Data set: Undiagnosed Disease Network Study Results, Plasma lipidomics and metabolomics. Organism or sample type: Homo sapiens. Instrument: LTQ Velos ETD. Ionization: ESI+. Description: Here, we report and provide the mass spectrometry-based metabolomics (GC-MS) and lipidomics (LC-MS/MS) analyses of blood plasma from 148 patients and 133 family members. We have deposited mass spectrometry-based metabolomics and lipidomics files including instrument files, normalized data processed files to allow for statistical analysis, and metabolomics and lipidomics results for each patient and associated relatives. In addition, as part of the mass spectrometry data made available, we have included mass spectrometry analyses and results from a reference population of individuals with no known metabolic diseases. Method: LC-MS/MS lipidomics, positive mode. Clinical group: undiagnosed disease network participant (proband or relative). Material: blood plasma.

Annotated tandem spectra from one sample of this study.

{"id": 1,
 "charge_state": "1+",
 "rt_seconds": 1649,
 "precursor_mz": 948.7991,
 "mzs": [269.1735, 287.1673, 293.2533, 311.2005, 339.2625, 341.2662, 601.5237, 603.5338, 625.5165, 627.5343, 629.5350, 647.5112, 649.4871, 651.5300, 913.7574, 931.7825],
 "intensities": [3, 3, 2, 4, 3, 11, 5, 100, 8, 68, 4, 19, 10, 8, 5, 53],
 "assignment": ["", "", "", "C21H27O2+", "", "", "", "C39H71O4+", "C41H69O4+", "C41H71O4+", "", "C39H69NO6+•", "", "", "", ""]}
Result: C61H106NO6+; most likely C61H102O6 as [M+NH4]+. No structure assigned. (p = 0.94)

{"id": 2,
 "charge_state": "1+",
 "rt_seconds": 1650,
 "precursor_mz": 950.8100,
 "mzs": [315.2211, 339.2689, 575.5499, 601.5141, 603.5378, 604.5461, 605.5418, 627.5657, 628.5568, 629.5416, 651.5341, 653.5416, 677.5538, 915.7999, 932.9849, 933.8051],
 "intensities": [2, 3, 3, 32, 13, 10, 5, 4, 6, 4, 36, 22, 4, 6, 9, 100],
 "assignment": ["", "", "", "", "C42H69NO+•", "C42H70NO+", "", "", "", "", "C43H71O4+", "", "", "", "", ""]}
Result: Lipid: TG 58:7 (C61H104O6, [M+NH4]+). Only the total of carbons and double bonds is known.

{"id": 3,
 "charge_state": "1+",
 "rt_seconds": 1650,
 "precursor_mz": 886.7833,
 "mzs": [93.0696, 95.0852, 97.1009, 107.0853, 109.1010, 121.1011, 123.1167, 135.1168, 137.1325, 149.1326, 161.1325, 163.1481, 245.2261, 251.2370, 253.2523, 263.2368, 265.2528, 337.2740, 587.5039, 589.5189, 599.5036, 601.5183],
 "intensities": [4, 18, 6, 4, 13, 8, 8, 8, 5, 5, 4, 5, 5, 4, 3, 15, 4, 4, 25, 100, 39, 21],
 "assignment": ["C7H9+", "C7H11+", "C7H13+", "", "C8H13+", "C9H13+", "C9H15+", "C10H15+", "C10H17+", "C11H17+", "", "C12H19+", "C18H29+", "", "", "C18H31O+", "C18H33O+", "", "C38H67O4+", "C38H69O4+", "C39H67O4+", "C39H69O4+"]}
Result: Level 3: TG 53:4 | C56H100O6 | [M+NH4]+. Sum composition; the individual chains are not resolved.

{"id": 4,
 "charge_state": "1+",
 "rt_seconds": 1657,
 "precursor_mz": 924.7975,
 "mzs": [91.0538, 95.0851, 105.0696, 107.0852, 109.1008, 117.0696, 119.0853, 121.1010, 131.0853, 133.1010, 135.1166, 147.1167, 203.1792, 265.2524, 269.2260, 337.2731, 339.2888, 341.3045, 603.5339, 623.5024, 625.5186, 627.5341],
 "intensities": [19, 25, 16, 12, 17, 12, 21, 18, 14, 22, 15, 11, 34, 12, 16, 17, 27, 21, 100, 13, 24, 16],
 "assignment": ["C7H7+", "C7H11+", "C8H9+", "C8H11+", "C8H13+", "C9H9+", "C9H11+", "C9H13+", "C10H11+", "C10H13+", "C10H15+", "C11H15+", "C15H23+", "C18H33O+", "C20H29+", "C21H37O3+", "C21H39O3+", "C21H41O3+", "C39H71O4+", "C41H67O4+", "C41H69O4+", "C41H71O4+"]}
Result: triacylglycerol; TG 56:6; C59H102O6; [M+NH4]+.

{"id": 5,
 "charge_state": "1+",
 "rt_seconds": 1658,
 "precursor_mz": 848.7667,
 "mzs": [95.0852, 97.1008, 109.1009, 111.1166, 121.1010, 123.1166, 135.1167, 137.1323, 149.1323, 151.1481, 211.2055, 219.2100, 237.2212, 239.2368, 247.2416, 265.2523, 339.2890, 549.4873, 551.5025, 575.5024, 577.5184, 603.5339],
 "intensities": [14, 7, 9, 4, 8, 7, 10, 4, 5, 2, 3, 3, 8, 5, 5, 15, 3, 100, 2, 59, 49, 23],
 "assignment": ["C7H11+", "C7H13+", "C8H13+", "C8H15+", "C9H13+", "C9H15+", "C10H15+", "C10H17+", "C11H17+", "", "", "", "C16H29O+", "C16H31O+", "C18H31+", "C18H33O+", "", "C35H65O4+", "", "C37H67O4+", "C37H69O4+", "C39H71O4+"]}
Result: Lipid: TG 50:2 (C53H98O6, [M+NH4]+).

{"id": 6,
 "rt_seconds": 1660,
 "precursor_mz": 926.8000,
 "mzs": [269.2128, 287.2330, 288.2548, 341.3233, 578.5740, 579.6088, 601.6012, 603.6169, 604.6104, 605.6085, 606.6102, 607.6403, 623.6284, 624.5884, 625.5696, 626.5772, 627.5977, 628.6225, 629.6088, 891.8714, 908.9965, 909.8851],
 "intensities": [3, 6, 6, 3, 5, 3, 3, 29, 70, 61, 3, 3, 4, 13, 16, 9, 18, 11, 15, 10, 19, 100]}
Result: Unassigned.

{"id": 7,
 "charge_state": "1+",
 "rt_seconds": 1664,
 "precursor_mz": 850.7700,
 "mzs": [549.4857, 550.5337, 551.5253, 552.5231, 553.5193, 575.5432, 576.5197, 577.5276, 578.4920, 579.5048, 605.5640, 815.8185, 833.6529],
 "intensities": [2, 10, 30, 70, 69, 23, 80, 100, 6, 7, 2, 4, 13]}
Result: No annotation.

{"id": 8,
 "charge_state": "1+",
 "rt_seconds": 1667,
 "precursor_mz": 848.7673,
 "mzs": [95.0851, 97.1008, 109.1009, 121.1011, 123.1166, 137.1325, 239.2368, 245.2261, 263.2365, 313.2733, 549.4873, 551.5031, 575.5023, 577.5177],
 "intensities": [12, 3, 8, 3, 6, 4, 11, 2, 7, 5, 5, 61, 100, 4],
 "assignment": ["C7H11+", "", "C8H13+", "", "C9H15+", "", "C16H31O+", "", "C18H31O+", "C19H37O3+", "C35H65O4+", "C35H67O4+", "C37H67O4+", ""]}
Result: [M+NH4]+ of TG 50:2, C53H98O6 (rule-based lipid annotation). Only the total of carbons and double bonds is known.

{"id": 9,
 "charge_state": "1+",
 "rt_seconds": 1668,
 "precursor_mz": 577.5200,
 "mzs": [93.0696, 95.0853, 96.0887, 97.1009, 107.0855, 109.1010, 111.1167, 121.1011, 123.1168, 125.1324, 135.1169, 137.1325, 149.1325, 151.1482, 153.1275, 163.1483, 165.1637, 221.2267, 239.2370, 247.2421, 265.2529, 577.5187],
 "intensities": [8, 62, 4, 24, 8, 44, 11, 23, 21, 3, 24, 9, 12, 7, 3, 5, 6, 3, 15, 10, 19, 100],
 "assignment": ["C7H9+", "C7H11+", "", "C7H13+", "C8H11+", "C8H13+", "C8H15+", "C9H13+", "C9H15+", "C9H17+", "C10H15+", "C10H17+", "C11H17+", "C11H19+", "C10H17O+", "C12H19+", "C12H21+", "C16H29+", "C16H31O+", "C18H31+", "C18H33O+", "C37H69O4+ (precursor)"]}
Result: The ion is C37H69O4+. Likely class: Glycerolipids. (p = 1.00)

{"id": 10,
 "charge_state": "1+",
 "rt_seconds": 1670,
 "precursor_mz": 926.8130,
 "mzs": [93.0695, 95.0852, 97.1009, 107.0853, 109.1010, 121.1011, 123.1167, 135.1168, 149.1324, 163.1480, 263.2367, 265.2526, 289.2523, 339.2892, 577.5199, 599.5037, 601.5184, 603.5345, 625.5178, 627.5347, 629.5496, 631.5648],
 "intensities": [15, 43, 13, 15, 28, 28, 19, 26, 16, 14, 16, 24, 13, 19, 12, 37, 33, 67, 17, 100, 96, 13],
 "assignment": ["C7H9+", "C7H11+", "C7H13+", "C8H11+", "C8H13+", "C9H13+", "C9H15+", "C10H15+", "C11H17+", "C12H19+", "C18H31O+", "C18H33O+", "C20H33O+", "C21H39O3+", "C37H69O4+", "C39H67O4+", "C39H69O4+", "C39H71O4+", "C41H69O4+", "C41H71O4+", "C41H73O4+", "C41H75O4+"]}
Result: triacylglycerol; TG 56:5; C59H104O6; [M+NH4]+. Only the total of carbons and double bonds is known.

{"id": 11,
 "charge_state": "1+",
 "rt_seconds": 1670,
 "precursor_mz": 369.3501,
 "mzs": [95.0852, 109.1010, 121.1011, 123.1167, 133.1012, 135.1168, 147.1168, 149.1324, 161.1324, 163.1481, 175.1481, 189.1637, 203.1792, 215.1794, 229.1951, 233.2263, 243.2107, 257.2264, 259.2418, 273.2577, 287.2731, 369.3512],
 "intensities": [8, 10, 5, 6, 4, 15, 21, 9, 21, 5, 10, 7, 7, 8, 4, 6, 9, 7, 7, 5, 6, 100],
 "assignment": ["C7H11+", "C8H13+", "C9H13+", "C9H15+", "C10H13+", "C10H15+", "C11H15+", "C11H17+", "C12H17+", "C12H19+", "C13H19+", "C14H21+", "C15H23+", "C16H23+", "C17H25+", "C17H29+", "C18H27+", "C19H29+", "C19H31+", "C20H33+ loss of C7H12", "C21H35+ loss of C6H10", "C27H45+ (precursor)"]}
Result: The ion is C27H45+. (p = 1.00)

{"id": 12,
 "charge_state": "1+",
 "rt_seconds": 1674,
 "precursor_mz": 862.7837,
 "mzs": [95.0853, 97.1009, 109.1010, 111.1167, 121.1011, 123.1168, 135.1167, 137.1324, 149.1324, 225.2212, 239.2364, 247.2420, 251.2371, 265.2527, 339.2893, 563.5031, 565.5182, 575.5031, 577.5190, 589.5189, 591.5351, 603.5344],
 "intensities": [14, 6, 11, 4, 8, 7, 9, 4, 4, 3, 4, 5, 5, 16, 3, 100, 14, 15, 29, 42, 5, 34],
 "assignment": ["C7H11+", "C7H13+", "C8H13+", "C8H15+", "C9H13+", "C9H15+", "C10H15+", "C10H17+", "C11H17+", "", "", "C18H31+", "C17H31O+", "C18H33O+", "", "C36H67O4+", "C36H69O4+", "C37H67O4+", "C37H69O4+", "C38H69O4+", "C38H71O4+", "C39H71O4+"]}
Result: triacylglycerol; TG 51:2; C54H100O6; [M+NH4]+. Sum composition; the individual chains are not resolved.

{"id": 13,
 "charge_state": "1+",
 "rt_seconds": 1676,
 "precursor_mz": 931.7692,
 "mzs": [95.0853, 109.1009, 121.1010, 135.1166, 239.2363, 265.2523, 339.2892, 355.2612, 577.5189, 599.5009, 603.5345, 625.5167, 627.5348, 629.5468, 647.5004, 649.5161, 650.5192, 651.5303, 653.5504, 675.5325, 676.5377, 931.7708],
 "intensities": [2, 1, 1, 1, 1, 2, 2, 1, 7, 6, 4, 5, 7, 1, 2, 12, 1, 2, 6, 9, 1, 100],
 "assignment": ["C7H11+", "C8H13+", "C9H13+", "C10H15+", "C16H31O+", "C18H33O+", "C21H39O3+", "C22H36NaO2+", "C37H69O4+", "", "C39H71O4+", "", "C41H71O4+", "C39H74NaO4+", "C41H68NaO4+", "", "", "C41H72NaO4+", "C43H73O4+", "C43H72NaO4+", "", "C59H104NaO6+ (precursor)"]}
Result: C59H104NaO6+; most likely C59H104O6 as [M+Na]+. No structure assigned. (p = 0.96)

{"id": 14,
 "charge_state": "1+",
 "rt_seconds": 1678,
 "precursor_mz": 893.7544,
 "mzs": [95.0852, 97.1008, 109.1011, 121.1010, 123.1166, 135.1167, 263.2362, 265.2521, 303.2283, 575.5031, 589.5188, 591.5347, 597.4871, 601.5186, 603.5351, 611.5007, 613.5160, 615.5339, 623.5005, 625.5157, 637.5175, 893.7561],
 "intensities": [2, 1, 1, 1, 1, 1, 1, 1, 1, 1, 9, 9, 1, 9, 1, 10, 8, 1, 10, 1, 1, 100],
 "assignment": ["C7H11+", "C7H13+", "C8H13+", "C9H13+", "C9H15+", "C10H15+", "C18H31O+", "C18H33O+", "C18H32NaO2+", "C37H67O4+", "C38H69O4+", "C38H71O4+", "", "", "C39H71O4+", "", "", "", "C39H68NaO4+", "C39H70NaO4+", "C40H70NaO4+", "C56H102NaO6+ (precursor)"]}
Result: C56H102NaO6+; most likely C56H102O6 as [M+Na]+. No structure assigned. Likely class: Glycerolipids. (p = 0.94)

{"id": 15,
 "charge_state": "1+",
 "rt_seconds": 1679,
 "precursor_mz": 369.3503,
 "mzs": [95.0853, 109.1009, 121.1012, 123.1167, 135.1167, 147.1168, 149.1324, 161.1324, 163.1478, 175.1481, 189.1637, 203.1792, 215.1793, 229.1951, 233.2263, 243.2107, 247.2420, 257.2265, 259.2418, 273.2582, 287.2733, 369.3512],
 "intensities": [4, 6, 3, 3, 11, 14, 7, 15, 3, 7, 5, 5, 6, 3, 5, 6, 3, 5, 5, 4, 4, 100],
 "assignment": ["C7H11+", "C8H13+", "C9H13+", "C9H15+", "C10H15+", "C11H15+", "C11H17+", "C12H17+", "C12H19+", "C13H19+", "C14H21+", "C15H23+", "C16H23+", "C17H25+", "C17H29+", "C18H27+", "C18H31+", "C19H29+", "C19H31+", "C20H33+ loss of C7H12", "C21H35+ loss of C6H10", "C27H45+ (precursor)"]}
Result: The ion is C27H45+. (p = 1.00)

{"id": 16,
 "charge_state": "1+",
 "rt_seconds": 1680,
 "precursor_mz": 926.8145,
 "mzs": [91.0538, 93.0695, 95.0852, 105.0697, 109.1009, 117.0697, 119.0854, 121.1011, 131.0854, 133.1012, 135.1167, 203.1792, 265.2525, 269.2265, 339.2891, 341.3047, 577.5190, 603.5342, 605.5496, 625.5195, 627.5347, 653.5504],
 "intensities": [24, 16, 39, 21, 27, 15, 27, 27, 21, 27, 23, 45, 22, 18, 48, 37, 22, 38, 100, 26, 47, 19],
 "assignment": ["C7H7+", "C7H9+", "C7H11+", "C8H9+", "C8H13+", "C9H9+", "C9H11+", "C9H13+", "C10H11+", "C10H13+", "C10H15+", "C15H23+", "C18H33O+", "C20H29+", "C21H39O3+", "C21H41O3+", "C37H69O4+", "C39H71O4+", "C39H73O4+", "C41H69O4+", "C41H71O4+", "C43H73O4+"]}
Result: Lipid: TG 56:5 (C59H104O6, [M+NH4]+). Sum composition; the individual chains are not resolved.

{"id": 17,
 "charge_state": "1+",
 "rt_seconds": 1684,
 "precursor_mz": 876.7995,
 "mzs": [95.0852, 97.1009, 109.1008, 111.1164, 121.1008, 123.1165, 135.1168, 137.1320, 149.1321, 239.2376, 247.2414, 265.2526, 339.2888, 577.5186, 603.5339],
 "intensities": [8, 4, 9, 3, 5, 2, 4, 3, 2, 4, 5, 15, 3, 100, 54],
 "assignment": ["C7H11+", "", "C8H13+", "", "C9H13+", "", "C10H15+", "", "", "C16H31O+", "C18H31+", "C18H33O+", "", "C37H69O4+", "C39H71O4+"]}
Result: Level 3: TG 52:2 | C55H102O6 | [M+NH4]+. Only the total of carbons and double bonds is known.

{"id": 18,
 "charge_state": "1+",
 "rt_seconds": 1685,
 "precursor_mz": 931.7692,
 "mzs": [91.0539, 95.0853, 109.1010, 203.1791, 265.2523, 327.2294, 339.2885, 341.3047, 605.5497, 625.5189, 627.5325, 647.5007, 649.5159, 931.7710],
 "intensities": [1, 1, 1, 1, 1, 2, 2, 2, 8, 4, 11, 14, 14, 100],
 "assignment": ["", "C7H11+", "C8H13+", "C15H23+", "C18H33O+", "C20H32NaO2+", "C21H39O3+", "C21H41O3+", "", "C41H69O4+", "", "C41H68NaO4+", "", "C59H104NaO6+ (precursor)"]}
Result: C59H104NaO6+; most likely C59H104O6 as [M+Na]+. No structure assigned. (p = 0.99)

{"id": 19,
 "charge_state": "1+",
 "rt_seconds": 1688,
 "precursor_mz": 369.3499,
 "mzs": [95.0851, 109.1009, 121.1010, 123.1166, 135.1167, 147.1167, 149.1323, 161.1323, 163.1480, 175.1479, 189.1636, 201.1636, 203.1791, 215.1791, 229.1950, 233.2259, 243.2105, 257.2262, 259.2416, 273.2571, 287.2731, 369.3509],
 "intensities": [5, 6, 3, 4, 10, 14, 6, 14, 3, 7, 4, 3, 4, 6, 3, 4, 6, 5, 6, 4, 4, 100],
 "assignment": ["C7H11+", "C8H13+", "C9H13+", "C9H15+", "C10H15+", "C11H15+", "C11H17+", "C12H17+", "C12H19+", "C13H19+", "C14H21+", "C15H21+", "C15H23+", "C16H23+", "C17H25+", "C17H29+", "C18H27+", "C19H29+", "C19H31+", "C20H33+ loss of C7H12", "C21H35+ loss of C6H10", "C27H45+ (precursor)"]}
Result: The ion is C27H45+. (p = 1.00)

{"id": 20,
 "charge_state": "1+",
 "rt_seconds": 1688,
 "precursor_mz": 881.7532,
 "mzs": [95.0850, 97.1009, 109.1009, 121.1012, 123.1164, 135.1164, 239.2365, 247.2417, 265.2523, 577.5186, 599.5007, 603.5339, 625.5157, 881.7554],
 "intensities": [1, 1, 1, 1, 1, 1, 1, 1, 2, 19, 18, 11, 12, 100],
 "assignment": ["C7H11+", "", "C8H13+", "C9H13+", "", "C10H15+", "C16H31O+", "C18H31+", "C18H33O+", "C37H69O4+", "", "", "C39H70NaO4+", "C55H102NaO6+ (precursor)"]}
Result: C55H102NaO6+; most likely C55H102O6 as [M+Na]+. No structure assigned. Likely class: Glycerolipids. (p = 0.98)
